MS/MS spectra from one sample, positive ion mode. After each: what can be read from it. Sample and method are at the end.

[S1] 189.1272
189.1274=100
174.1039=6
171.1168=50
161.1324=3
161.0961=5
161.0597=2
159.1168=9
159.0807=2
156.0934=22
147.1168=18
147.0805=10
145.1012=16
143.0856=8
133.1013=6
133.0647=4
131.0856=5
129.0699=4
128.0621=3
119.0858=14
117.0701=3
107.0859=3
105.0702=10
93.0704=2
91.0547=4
Assigned ions: 171.1168 C13H15+, 147.1168 C11H15+, 119.0858 C9H11+, 105.0702 C8H9+. The ion is C13H17O+. May be an in-source fragment. Retention 429 s.

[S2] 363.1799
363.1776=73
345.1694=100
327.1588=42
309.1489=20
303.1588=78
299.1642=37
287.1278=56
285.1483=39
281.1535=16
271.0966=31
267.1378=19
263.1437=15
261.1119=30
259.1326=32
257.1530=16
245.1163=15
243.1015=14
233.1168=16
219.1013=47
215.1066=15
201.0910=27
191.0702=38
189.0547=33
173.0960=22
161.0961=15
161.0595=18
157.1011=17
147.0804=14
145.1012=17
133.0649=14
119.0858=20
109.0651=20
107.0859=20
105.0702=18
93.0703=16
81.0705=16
Unassigned. Retention 430 s.

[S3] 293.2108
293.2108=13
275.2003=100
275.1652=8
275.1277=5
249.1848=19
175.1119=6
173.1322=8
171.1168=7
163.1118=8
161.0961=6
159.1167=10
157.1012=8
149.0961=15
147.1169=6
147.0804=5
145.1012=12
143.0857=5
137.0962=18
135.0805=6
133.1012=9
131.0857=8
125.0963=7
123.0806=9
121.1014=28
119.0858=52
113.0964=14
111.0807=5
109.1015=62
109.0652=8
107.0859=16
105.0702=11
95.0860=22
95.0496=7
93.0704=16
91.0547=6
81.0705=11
Fragment formulas: 275.2003 C18H27O2+, 249.1848 C16H25O2+, 137.0962 C9H13O+, 119.0858 C9H11+, 109.1015 C8H13+, 95.0860 C7H11+. The ion is C18H29O3+. Retention 432 s.

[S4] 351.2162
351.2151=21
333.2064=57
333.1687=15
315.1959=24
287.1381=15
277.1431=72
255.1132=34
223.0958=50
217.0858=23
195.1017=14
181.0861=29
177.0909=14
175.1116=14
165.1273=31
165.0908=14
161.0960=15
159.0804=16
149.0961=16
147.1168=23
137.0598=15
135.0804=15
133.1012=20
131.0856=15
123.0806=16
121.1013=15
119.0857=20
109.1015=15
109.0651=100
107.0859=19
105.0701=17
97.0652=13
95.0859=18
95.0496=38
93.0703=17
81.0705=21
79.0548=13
Fragments: 333.2064 C20H29O4+, 277.1431 C16H21O4+, 223.0958 C12H15O4+, 109.0651 C7H9O+. The ion is C20H31O5+. Retention 432 s.

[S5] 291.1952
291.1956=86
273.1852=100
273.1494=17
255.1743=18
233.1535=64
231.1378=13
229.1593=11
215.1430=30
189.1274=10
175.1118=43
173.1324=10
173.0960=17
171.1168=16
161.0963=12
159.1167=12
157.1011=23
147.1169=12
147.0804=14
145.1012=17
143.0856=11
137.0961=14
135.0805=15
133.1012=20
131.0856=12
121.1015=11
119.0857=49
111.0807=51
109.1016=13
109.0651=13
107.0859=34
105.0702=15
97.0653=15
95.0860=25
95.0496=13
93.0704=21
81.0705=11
Fragment formulas: 273.1852 C18H25O2+, 233.1535 C15H21O2+, 119.0857 C9H11+, 111.0807 C7H11O+. The ion is C18H27O3+. Retention 434 s.

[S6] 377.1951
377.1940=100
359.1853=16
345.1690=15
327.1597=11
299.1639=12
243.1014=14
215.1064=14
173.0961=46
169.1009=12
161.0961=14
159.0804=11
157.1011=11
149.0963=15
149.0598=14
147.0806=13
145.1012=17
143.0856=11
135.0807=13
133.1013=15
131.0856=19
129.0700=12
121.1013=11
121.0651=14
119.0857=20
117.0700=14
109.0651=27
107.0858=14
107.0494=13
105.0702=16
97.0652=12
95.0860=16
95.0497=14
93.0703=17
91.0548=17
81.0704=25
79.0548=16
Unassigned. Retention 439 s.

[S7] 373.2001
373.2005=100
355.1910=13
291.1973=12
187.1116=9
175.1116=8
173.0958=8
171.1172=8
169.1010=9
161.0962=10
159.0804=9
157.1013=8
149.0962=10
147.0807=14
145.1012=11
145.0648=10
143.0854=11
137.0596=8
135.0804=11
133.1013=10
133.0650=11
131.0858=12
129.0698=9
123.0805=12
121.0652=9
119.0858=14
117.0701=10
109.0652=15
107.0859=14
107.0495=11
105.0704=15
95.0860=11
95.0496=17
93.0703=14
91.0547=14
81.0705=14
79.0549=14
Peaks explained: 109.0652 C7H9O+, 105.0704 C8H9+, 95.0496 C6H7O+, 91.0547 C7H7+. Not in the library, but it fragments like Canrenoic acid (CC12CCC(=O)C=C1C=CC1C2CCC2(C)C1CCC2(O)CCC(=O)O) offset by +13.9793 = +O -H2. That gives C22H28O5 ([M+H]+). Treat the relationship as a lead only. Retention 439 s.

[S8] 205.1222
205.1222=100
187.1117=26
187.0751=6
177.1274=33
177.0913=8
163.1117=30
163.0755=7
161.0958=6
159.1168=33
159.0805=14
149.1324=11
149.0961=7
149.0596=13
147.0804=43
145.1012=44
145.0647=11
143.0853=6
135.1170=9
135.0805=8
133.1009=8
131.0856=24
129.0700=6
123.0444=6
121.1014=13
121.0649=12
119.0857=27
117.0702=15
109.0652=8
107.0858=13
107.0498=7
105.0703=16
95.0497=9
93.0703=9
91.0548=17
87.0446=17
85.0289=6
Assigned ions: 177.1274 C12H17O+, 159.1168 C12H15+, 147.0804 C10H11O+. The ion is C13H17O2+. Retention 440 s.

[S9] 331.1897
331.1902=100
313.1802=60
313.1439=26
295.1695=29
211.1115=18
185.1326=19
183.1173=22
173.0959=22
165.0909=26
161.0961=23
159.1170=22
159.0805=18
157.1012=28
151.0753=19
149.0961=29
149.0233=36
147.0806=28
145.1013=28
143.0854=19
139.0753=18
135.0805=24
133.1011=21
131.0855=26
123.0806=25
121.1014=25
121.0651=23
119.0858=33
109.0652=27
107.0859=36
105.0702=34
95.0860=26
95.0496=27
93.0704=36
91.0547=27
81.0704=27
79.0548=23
Main product ions: 313.1802 C20H25O3+, 149.0233 C8H5O3+, 107.0859 C8H11+, 93.0704 C7H9+. The ion is C20H27O4+. Retention 441 s.

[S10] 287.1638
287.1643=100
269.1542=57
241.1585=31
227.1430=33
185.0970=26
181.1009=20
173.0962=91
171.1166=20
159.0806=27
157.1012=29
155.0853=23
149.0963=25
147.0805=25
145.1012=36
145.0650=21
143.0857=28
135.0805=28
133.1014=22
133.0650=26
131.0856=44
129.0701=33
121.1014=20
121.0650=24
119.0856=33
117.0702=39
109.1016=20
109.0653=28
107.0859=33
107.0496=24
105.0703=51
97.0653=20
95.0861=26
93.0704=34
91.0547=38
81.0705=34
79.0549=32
Fragments: 269.1542 C18H21O2+, 173.0962 C12H13O+, 105.0703 C8H9+. The ion is C18H23O3+. Retention 441 s.

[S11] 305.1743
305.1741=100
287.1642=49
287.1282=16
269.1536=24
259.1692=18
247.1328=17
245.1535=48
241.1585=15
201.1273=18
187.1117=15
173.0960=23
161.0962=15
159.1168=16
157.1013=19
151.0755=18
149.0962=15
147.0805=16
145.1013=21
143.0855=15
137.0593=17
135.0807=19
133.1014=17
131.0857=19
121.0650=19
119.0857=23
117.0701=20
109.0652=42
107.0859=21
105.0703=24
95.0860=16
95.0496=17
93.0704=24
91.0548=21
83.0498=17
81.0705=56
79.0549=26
Assigned ions: 287.1642 C18H23O3+, 81.0705 C6H9+. Level 3: related to the [M+H-2H2O]+ ion of Dihydroartemisinin, CC1CCC2C(C)C(O)OC3OC4(C)CCC1C32OO4, with +C3H4O (+56.0262 Da). Ion formula C18H25O4+. Treat the relationship as a lead only. Retention 442 s.

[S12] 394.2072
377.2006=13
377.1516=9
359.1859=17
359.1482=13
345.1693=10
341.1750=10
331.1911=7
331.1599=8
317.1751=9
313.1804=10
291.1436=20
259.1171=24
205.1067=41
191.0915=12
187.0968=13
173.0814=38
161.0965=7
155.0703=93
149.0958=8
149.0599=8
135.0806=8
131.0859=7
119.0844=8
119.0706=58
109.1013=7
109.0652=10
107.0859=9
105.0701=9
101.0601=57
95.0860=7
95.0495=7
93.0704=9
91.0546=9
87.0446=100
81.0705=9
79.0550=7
Assigned ions: 155.0703 C8H11O3+, 119.0706 C5H11O3+, 87.0446 C4H7O2+. C17H32NO9+; most likely C17H28O9 as [M+NH4]+. No structure assigned. Retention 444 s.

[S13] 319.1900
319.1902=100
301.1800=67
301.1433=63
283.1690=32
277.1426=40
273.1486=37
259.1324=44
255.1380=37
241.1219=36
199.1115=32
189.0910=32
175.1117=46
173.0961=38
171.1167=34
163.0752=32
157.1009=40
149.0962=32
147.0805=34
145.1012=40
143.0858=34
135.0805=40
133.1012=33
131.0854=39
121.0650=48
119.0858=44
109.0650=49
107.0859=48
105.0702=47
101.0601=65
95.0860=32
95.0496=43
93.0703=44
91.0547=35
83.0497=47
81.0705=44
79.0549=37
Assigned ions: 301.1800 C19H25O3+, 101.0601 C5H9O2+. The ion is C19H27O4+. Retention 445 s.

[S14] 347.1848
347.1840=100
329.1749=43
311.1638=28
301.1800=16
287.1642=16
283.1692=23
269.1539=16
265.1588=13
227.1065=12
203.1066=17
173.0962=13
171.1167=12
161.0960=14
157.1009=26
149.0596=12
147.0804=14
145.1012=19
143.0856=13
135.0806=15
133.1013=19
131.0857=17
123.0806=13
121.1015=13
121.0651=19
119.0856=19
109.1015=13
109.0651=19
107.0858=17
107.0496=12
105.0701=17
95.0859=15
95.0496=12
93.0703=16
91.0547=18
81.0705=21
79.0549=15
Assigned ions: 329.1749 C20H25O4+, 311.1638 C20H23O3+, 157.1009 C12H13+. The ion is C20H27O5+. Retention 446 s.

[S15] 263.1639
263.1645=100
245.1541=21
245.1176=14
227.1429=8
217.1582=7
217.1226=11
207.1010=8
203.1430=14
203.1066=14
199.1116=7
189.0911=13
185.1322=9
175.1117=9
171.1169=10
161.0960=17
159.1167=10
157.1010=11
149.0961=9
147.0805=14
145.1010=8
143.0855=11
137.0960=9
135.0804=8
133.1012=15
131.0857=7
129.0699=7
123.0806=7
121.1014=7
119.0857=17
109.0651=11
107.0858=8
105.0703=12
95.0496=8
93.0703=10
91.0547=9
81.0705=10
Main product ions: 245.1541 C16H21O2+, 203.1430 C14H19O+, 203.1066 C13H15O2+, 161.0960 C11H13O+, 147.0805 C10H11O+, 119.0857 C9H11+. The ion is C16H23O3+. Retention 452 s.

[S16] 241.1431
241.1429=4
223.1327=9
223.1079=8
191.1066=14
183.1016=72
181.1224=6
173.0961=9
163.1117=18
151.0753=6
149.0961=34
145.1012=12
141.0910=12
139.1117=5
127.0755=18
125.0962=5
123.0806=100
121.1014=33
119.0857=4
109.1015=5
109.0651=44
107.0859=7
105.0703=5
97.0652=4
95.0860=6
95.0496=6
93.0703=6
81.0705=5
Fragment formulas: 183.1016 C10H15O3+, 149.0961 C10H13O+, 123.0806 C8H11O+, 109.0651 C7H9O+. The ion is C13H21O4+. Retention 460 s.

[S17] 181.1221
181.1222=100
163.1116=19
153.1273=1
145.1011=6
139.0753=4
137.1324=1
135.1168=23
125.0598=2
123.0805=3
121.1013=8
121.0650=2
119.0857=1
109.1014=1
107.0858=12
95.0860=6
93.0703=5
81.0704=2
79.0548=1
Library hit: Dihydroactinidiolide; C11H16O2; [M+H]+; C12(C)CCCC(C)(C)C1=CC(=O)O2. Retention 460 s.

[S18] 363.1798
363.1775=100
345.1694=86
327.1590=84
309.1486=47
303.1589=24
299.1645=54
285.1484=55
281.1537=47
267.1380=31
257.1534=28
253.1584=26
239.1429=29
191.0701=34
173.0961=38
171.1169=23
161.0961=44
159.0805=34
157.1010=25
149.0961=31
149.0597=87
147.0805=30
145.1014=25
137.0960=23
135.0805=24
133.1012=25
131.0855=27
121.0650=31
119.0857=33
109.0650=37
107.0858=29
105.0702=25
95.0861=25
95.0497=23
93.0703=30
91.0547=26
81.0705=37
Unknown. Retention 460 s.

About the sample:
Source given for the study: environmental samples
MS platform: Q Exactive
Method: IODA acquisition, positive mode
Material: seawater dissolved organic matter
Project: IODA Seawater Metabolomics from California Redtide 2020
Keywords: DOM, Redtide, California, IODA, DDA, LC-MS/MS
